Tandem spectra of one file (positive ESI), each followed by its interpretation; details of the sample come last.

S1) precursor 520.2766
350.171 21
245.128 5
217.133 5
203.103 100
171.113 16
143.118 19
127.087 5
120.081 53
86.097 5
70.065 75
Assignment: Assigned ions: 350.171 C17H24N3O5+, 203.103 C8H15N2O4+, 120.081 C8H10N+, 70.065 C4H8N+. C25H38N5O7+; most likely C25H37N5O7 as [M+H]+. No structure assigned. Class: Polypeptides. (p = 1.00). Observed at 2.6 min.
Possible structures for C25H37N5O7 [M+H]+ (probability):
  CC(N)C(=O)NC(C(=O)NC(Cc1ccccc1)C(=O)N1CCCC1C(=O)NC(CO)C(=O)O)C(C)C (in silico) 0.14
  something else 0.86

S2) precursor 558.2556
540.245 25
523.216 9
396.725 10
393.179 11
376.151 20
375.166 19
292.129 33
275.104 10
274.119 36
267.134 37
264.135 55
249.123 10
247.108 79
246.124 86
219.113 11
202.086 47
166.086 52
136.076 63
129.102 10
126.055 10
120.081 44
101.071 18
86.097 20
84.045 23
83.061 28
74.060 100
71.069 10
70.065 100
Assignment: Assigned ions: 247.108 C13H15N2O3+, 246.124 C13H16N3O2+, 74.060 C3H8NO+, 70.065 C4H8N+. C27H36N5O8+; most likely C27H35N5O8 as [M+H]+. No structure assigned. Class: Polypeptides. (p = 0.99). Observed at 2.8 min.
Possible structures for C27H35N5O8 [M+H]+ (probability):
  CC(O)C(NC(=O)C(Cc1ccc(O)cc1)NC(=O)C(N)CCC(N)=O)C(=O)NC(Cc1ccccc1)C(=O)O (in silico) 0.21
  something else 0.79

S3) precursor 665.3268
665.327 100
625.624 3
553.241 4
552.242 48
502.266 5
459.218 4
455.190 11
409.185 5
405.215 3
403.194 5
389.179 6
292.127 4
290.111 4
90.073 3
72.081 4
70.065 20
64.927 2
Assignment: C32H46N6NaO8+; most likely C32H46N6O8 as [M+Na]+. No structure assigned. Class: Polypeptides. (p = 0.96). Observed at 2.9 min.
Possible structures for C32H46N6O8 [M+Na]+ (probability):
  CCC(C)C(NC(=O)C1CCCN1C(=O)CNC(=O)C1CCCN1C(=O)C1CCCN1C(=O)C(N)Cc1ccc(O)cc1)C(=O)O (in silico) 0.09
  CC(C)CC(NC(=O)C1CCCN1C(=O)CNC(=O)C1CCCN1C(=O)C1CCCN1C(=O)C(N)Cc1ccc(O)cc1)C(=O)O (in silico) 0.05
  something else 0.86

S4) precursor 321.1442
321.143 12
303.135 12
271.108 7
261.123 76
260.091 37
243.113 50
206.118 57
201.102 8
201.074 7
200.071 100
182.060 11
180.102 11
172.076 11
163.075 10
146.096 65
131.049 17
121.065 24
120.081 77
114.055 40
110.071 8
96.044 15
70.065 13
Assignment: Assigned ions: 261.123 C14H17N2O3+, 200.071 C12H10NO2+, 146.096 C10H12N+, 120.081 C8H10N+. C16H21N2O5+; most likely C16H20N2O5 as [M+H]+. No structure assigned. Class: Carboxylic acids and derivatives. (p = 0.98). Observed at 3.0 min.

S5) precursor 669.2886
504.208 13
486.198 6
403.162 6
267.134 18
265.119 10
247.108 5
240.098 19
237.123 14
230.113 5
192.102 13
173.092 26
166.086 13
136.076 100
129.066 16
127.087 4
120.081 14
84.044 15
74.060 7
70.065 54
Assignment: Main product ions: 173.092 C7H13N2O3+, 136.076 C8H10NO+, 70.065 C4H8N+. C32H41N6O10+; most likely C32H40N6O10 as [M+H]+. No structure assigned. Class: Polypeptides. (p = 0.95). Observed at 3.1 min.
Possible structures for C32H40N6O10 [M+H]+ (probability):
  CC(O)C(NC(=O)C(Cc1ccc(O)cc1)NC(=O)C(CCC(N)=O)NC(=O)C1CCC(=O)N1)C(=O)NC(Cc1ccccc1)C(=O)O (in silico) 0.17
  NC(=O)CCC(NC(=O)C1CCC(=O)N1)C(=O)NC(Cc1ccc(O)cc1)C(=O)NC(CCO)C(=O)NC(Cc1ccccc1)C(=O)O (in silico) 0.03
  something else 0.80

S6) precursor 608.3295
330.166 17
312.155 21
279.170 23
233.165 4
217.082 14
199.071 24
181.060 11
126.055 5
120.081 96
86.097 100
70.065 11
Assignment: Assigned ions: 120.081 C8H10N+, 86.097 C5H12N+. C29H46N5O9+; most likely C29H45N5O9 as [M+H]+. No structure assigned. Class: Polypeptides. (p = 0.99). Observed at 3.6 min.

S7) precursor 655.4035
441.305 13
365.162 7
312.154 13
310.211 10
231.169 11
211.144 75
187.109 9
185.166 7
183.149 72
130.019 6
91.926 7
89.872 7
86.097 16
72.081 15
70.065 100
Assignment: Assigned ions: 211.144 C11H19N2O2+, 70.065 C4H8N+. C31H55N6O9+; most likely C31H54N6O9 as [M+H]+. No structure assigned. (p = 0.99). Observed at 3.6 min.

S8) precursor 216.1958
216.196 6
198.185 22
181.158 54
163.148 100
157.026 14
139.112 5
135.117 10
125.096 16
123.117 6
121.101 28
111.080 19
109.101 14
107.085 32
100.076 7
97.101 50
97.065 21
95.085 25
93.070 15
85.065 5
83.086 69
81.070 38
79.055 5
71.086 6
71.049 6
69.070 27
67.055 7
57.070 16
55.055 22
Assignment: Fragment formulas: 181.158 C12H21O+, 163.148 C12H19+, 97.101 C7H13+, 83.086 C6H11+. Composition C12H26NO2+; not identified further. Class: Fatty Acyls. (p = 1.00). Observed at 4.1 min.

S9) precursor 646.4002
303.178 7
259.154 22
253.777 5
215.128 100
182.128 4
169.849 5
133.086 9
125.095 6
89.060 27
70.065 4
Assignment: Assigned ions: 259.154 C13H23O5+, 215.128 C11H19O4+, 133.086 C6H13O3+, 89.060 C4H9O2+. C29H60NO14+; most likely C29H56O14 as [M+NH4]+. No structure assigned. (p = 0.96). Observed at 4.1 min.
Possible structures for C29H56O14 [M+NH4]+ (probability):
  O=C(O)CCCCCCCC(=O)OCCOCCOCCOCCOCCOCCOCCOCCOCCOCCO (in silico) 0.16
  something else 0.84

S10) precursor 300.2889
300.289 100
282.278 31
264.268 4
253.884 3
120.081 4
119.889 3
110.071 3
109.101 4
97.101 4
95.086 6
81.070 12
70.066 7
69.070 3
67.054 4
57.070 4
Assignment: Fragments: 282.278 C18H36NO+, 95.086 C7H11+, 81.070 C6H9+, 70.066 C4H8N+. Composition C18H38NO2+; not identified further. (p = 0.99). Observed at 4.7 min.
Possible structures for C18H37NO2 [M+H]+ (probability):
  6-(11-hydroxydodecyl)-2-methylpiperidin-3-ol, CC(O)CCCCCCCCCCC1CCC(O)C(C)N1 0.09
  5-dodecyl-2-(hydroxymethyl)piperidin-3-ol, CCCCCCCCCCCCC1CNC(CO)C(O)C1 0.04
  something else 0.87

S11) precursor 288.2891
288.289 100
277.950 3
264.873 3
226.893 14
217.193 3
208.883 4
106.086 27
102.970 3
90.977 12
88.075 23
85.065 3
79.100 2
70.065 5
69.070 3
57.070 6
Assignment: Peaks explained: 85.065 C5H9O+, 69.070 C5H9+, 57.070 C4H9+. Composition C17H38NO2+; not identified further. (p = 0.98). Observed at 5.1 min.

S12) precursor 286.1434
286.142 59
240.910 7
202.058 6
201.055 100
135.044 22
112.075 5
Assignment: Main product ions: 201.055 C12H9O3+, 135.044 C8H7O2+, 112.075 C6H10NO+. Composition C17H20NO3+; not identified further. (p = 1.00). Observed at 5.3 min.

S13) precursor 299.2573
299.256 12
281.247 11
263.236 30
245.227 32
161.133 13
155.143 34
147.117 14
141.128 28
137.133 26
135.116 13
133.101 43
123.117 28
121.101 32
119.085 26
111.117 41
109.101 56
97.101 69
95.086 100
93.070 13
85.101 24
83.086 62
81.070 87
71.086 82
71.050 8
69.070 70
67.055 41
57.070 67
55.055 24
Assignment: Fragment formulas: 97.101 C7H13+, 95.086 C7H11+, 81.070 C6H9+, 71.086 C5H11+, 69.070 C5H9+, 57.070 C4H9+. C18H35O3+; most likely C18H34O3 as [M+H]+. No structure assigned. Class: Fatty Acyls. (p = 0.84). Observed at 5.8 min.
Possible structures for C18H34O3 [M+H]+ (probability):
  9-Oxooctadecanoic acid, CCCCCCCCCC(=O)CCCCCCCC(=O)O 0.46
  10-Oxooctadecanoic acid, CCCCCCCCC(=O)CCCCCCCCC(=O)O 0.05
  FA 18:1+1O, CCCCCCCCC1OC1CCCCCCCC(=O)O 0.04
  something else 0.45

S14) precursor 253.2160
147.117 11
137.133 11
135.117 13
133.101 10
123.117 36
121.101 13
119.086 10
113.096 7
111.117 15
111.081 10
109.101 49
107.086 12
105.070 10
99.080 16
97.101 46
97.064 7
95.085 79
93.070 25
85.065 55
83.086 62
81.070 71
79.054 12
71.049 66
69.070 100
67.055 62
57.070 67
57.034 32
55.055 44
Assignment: Peaks explained: 95.085 C7H11+, 81.070 C6H9+, 69.070 C5H9+. Composition C16H29O2+; not identified further. Class: Fatty Acyls. (p = 1.00). Observed at 6.3 min.

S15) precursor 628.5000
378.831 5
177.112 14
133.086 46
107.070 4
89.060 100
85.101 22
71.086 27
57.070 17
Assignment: Peaks explained: 133.086 C6H13O3+, 89.060 C4H9O2+, 85.101 C6H13+, 71.086 C5H11+. C32H70NO10+; most likely C32H66O10 as [M+NH4]+. No structure assigned. Class: Organooxygen compounds. (p = 0.96). Observed at 7.6 min.
Possible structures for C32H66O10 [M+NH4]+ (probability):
  CCCCCCCCCCCCCCOCCOCCOCCOCCOCCOCCOCCOCCOCCO 0.50
  something else 0.50

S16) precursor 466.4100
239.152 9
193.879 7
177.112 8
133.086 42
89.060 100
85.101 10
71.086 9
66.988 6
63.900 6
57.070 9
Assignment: Fragments: 85.101 C6H13+, 71.086 C5H11+, 57.070 C4H9+. C25H56NO6+; most likely C25H52O6 as [M+NH4]+. No structure assigned. Class: Organooxygen compounds. (p = 0.94). Observed at 8.1 min.
Possible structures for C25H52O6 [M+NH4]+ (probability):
  CCCCCCCCCCCCCCCOCCOCCOCCOCCOCCO 0.53
  something else 0.47

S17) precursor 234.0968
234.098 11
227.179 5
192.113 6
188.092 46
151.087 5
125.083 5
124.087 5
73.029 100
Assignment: Fragment formulas: 188.092 C8H14NO4+, 73.029 C3H5O2+. Composition C9H16NO6+; not identified further. Class: Carboxylic acids and derivatives. (p = 0.99). Observed at 11.7 min.
Possible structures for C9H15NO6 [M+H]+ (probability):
  2-[bis(2-formyloxyethyl)amino]ethyl formate, O=COCCN(CCOC=O)CCOC=O 0.42
  3-[bis(2-formyloxyethyl)amino]propanoic acid, O=COCCN(CCOC=O)CCC(=O)O 0.05
  3-[bis(2-carboxyethyl)amino]propanoic acid, O=C(O)CCN(CCC(=O)O)CCC(=O)O 0.04
  something else 0.49

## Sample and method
Organism: Homo sapiens
Acquired on: Q Exactive
Preparation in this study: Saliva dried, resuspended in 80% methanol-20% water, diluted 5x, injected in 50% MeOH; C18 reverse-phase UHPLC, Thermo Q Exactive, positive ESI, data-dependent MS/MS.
Extract: 80% methanol
Time: 19:00 h
Material: saliva
Dataset: SEED - Saliva Dataset
